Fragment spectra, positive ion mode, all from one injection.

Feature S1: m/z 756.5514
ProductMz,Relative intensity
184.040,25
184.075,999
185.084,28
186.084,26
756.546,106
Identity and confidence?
Lipid: PC 34:3 (C42H78NO8P, [M+H]+). Sum composition; the individual chains are not resolved. tR 242 s. Collision energy 20.

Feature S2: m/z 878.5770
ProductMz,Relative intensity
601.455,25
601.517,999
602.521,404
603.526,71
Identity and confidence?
Lipid: PI 36:3 (C45H81O13P, [M+NH4]+). Only the total of carbons and double bonds is known. tR 235 s. Collision energy 20.

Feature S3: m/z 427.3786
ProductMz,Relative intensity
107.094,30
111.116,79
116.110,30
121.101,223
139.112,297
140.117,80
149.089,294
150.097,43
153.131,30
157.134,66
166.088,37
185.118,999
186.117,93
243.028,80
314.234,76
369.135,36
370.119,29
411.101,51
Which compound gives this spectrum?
Ion C26H51O4+, likely [M+H]+ of C26H50O4; structure open. Class: Fatty Acyls. tR 237 s. Collision energy 20.
Peak formulas, by exact mass: 111.116 C8H15+ | 121.101 C9H13+ | 139.112 C9H15O+ | 185.118 C10H17O3+
Chance of each structure for C26H50O4 [M+H]+: bis (2ethylhexyl) sebacate, CCCCC(CC)COC(=O)CCCCCCCCC(=O)OCC(CC)CCCC: 8% | Dioctyl sebacate, CCCCCCCCOC(=O)CCCCCCCCC(=O)OCCCCCCCC: 5% | something else: 87%

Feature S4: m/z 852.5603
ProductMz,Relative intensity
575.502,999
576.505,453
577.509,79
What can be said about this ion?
Level 3: PI 34:2 | C43H79O13P | [M+NH4]+. Only the total of carbons and double bonds is known. tR 232 s. Collision energy 20.
Peak formulas, by exact mass: 575.502 C37H67O4+

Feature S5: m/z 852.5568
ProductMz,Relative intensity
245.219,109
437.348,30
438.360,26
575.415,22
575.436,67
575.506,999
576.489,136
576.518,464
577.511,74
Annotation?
Composition C43H83NO13P+; not identified further. Class: Glycerophospholipids. This ion alone may not settle the call. tR 234 s. Collision energy 20.
Peak formulas, by exact mass: 575.506 C37H67O4+

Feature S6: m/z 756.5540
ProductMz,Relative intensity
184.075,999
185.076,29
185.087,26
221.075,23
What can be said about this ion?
PC 34:3, C42H78NO8P, [M+H]+; phosphatidylcholine by its class-specific fragments. tR 239 s. Collision energy 20.

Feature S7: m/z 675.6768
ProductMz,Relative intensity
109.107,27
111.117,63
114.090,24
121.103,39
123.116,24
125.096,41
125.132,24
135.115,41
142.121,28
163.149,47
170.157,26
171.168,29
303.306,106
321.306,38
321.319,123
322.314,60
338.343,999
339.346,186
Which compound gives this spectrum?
Composition C44H87N2O2+; not identified further. tR 205 s. Collision energy 20.
Peak formulas, by exact mass: 111.117 C8H15+ | 125.096 C8H13O+ | 163.149 C12H19+ | 303.306 C22H39+ | 322.314 C21H40NO+ | 338.343 C22H44NO+

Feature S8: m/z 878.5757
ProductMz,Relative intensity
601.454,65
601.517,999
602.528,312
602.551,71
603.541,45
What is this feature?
Composition C45H85NO13P+; not identified further. Class: Glycerophospholipids. tR 237 s. Collision energy 20.
Peak formulas, by exact mass: 601.517 C39H69O4+ | 602.551 C39H72NO3+

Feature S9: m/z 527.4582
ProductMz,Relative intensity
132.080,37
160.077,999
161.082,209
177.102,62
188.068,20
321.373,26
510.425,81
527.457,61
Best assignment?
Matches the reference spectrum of N-lignoceroyl-5-hydroxytryptamide. Formula C34H58N2O2, ion [M+H]+, structure CCCCCCCCCCCCCCCCCCCCCCCC(=O)NCCc1c[nH]c2ccc(O)cc12. Chain isomers are possible. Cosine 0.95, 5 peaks. tR 244 s. Collision energy 20.
Peak formulas, by exact mass: 132.080 C9H10N+ | 160.077 C10H10NO+ | 177.102 C10H13N2O+ | 527.457 precursor

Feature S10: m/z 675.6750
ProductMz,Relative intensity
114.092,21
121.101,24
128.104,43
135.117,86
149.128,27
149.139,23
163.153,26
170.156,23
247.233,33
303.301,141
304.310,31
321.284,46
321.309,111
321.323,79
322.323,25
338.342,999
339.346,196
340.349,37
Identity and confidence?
Composition C44H87N2O2+; not identified further. tR 207 s. Collision energy 20.
Peak formulas, by exact mass: 135.117 C10H15+ | 303.301 C17H39N2O2+ | 338.342 C22H44NO+

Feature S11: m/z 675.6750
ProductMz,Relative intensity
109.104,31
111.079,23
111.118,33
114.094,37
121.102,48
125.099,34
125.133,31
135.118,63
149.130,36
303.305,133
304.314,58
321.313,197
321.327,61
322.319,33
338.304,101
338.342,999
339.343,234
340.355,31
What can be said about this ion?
Composition C44H87N2O2+; not identified further. Class: Fatty Acyls. tR 206 s. Collision energy 20.
Peak formulas, by exact mass: 121.102 C9H13+ | 135.118 C10H15+ | 303.305 C22H39+ | 321.313 C22H41O+ | 321.327 C21H41N2+ | 338.304 C21H40NO2+ | 338.342 C22H44NO+

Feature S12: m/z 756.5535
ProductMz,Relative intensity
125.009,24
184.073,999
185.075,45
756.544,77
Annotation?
[M+H]+ of PC 34:3, C42H78NO8P. tR 241 s. Collision energy 20.
Peak formulas, by exact mass: 184.073 C5H15NO4P+

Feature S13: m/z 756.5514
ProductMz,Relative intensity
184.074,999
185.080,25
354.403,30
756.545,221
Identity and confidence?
Lipid: PC 34:3 (C42H78NO8P, [M+H]+). Only the total of carbons and double bonds is known. tR 242 s. Collision energy 20.

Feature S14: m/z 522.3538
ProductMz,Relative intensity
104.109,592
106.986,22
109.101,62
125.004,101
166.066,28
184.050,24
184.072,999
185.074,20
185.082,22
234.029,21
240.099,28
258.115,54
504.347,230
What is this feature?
Composition C26H53NO7P+; not identified further. tR 126 s. Collision energy 20.
Peak formulas, by exact mass: 109.101 C8H13+ | 184.072 C5H15NO4P+ | 504.347 C26H51NO6P+

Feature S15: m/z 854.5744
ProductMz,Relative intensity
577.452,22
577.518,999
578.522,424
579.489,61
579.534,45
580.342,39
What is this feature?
Composition C43H85NO13P+; not identified further. Class: Glycerophospholipids. tR 245 s. Collision energy 20.
Peak formulas, by exact mass: 577.518 C37H69O4+ | 579.534 C37H71O4+

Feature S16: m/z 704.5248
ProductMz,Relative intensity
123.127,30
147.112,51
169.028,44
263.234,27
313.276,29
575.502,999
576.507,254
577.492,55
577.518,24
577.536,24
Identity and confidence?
Composition C38H75NO8P+; not identified further. Class: Glycerophospholipids. tR 247 s. Collision energy 20.
Peak formulas, by exact mass: 575.502 C37H67O4+ | 577.492 C33H70O5P+

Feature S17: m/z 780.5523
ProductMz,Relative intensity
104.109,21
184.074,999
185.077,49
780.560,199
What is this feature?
Lipid: PC 36:5 (C44H78NO8P, [M+H]+). tR 229 s. Collision energy 20.

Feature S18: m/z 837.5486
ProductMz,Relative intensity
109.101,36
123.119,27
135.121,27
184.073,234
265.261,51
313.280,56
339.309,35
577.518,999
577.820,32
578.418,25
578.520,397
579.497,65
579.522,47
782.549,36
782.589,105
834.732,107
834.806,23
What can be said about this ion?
Ion C43H82O13P+, likely [M+H]+ of C43H81O13P; structure open. Class: Glycerophospholipids. tR 244 s. Collision energy 20.
Peak formulas, by exact mass: 577.518 C37H69O4+ | 579.497 C36H67O5+

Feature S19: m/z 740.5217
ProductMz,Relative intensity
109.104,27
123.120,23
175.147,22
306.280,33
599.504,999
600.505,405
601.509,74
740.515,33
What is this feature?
Level 3: PE 36:4 | C41H74NO8P | [M+H]+. Only the total of carbons and double bonds is known. tR 248 s. Collision energy 20.
Peak formulas, by exact mass: 599.504 C39H67O4+ | 740.515 precursor

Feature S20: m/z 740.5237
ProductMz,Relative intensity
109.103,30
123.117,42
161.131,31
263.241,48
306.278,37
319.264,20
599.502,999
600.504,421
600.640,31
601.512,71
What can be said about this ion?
[M+H]+ of PE 36:4, C41H74NO8P (rule-based lipid annotation). Only the total of carbons and double bonds is known. tR 247 s. Collision energy 20.
Peak formulas, by exact mass: 123.117 C9H15+ | 599.502 C39H67O4+

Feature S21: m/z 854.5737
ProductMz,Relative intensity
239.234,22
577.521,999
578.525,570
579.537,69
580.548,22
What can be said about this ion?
Composition C43H85NO13P+; not identified further. tR 242 s. Collision energy 20.
Peak formulas, by exact mass: 577.521 C37H69O4+ | 579.537 C37H71O4+

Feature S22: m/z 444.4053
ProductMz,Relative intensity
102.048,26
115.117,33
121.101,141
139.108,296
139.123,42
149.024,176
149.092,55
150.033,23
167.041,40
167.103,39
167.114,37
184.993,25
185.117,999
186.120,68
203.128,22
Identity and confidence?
Ion C26H54NO4+, likely [M+NH4]+ of C26H50O4; structure open. Class: Fatty Acyls. tR 236 s. Collision energy 20.
Peak formulas, by exact mass: 121.101 C9H13+ | 185.117 C10H17O3+

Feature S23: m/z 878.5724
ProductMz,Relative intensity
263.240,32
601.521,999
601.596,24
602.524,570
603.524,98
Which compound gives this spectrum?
Composition C45H85NO13P+; not identified further. Class: Glycerophospholipids. tR 234 s. Collision energy 20.
Peak formulas, by exact mass: 601.521 C39H69O4+

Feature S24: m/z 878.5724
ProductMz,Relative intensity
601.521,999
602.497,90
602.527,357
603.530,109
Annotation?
Composition C45H85NO13P+; not identified further. Class: Glycerophospholipids. tR 233 s. Collision energy 20.
Peak formulas, by exact mass: 601.521 C39H69O4+

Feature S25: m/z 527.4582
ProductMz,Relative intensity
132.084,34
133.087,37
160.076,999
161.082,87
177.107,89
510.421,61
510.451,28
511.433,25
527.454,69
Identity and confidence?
C34H58N2O2, seen as [M+H]+. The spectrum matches N-lignoceroyl-5-hydroxytryptamide, C(CCCCCCCCCCCCCCCCC)CCCCCC(=O)NCCc1c[nH]c2ccc(O)cc12 (MSI level 2). Chain isomers are possible. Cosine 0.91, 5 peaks. tR 244 s. Collision energy 20.
Peak formulas, by exact mass: 160.076 C10H10NO+ | 527.454 precursor

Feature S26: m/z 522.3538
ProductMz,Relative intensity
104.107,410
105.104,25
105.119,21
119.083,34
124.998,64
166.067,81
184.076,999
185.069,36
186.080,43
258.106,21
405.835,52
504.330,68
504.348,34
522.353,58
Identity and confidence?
[M+H]+ of C26H52NO7P. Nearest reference: LPC 18:1; the fit is partial. Double-bond position and branching are not determined. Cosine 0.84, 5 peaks. tR 126 s. Collision energy 20.
Peak formulas, by exact mass: 104.107 C5H14NO+ | 166.067 C12H8N+ | 184.076 C12H10NO+ | 504.348 C26H51NO6P+ | 522.353 precursor

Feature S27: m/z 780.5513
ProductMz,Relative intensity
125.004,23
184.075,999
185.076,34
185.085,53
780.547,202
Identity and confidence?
phosphatidylcholine; PC 36:5; C44H78NO8P; [M+H]+. tR 234 s. Collision energy 20.

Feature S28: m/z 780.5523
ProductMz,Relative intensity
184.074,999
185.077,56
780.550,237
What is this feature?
Ion C44H79NO8P+, likely [M+H]+ of C44H78NO8P; structure open. Class: Glycerophospholipids. tR 230 s. Collision energy 20.

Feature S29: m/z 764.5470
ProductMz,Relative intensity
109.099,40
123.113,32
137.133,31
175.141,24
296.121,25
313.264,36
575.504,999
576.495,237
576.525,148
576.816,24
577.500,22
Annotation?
Composition C40H79NO10P+; not identified further. Class: Glycerophospholipids. tR 237 s. Collision energy 20.
Peak formulas, by exact mass: 575.504 C37H67O4+ | 576.495 C36H66NO4+

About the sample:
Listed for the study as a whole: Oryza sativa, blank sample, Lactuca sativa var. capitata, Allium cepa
Mass spectrometer: Waters Xevo G2 Q-Tof
This injection: tissue: seed; organism: Fagopyrum esculentum
Title: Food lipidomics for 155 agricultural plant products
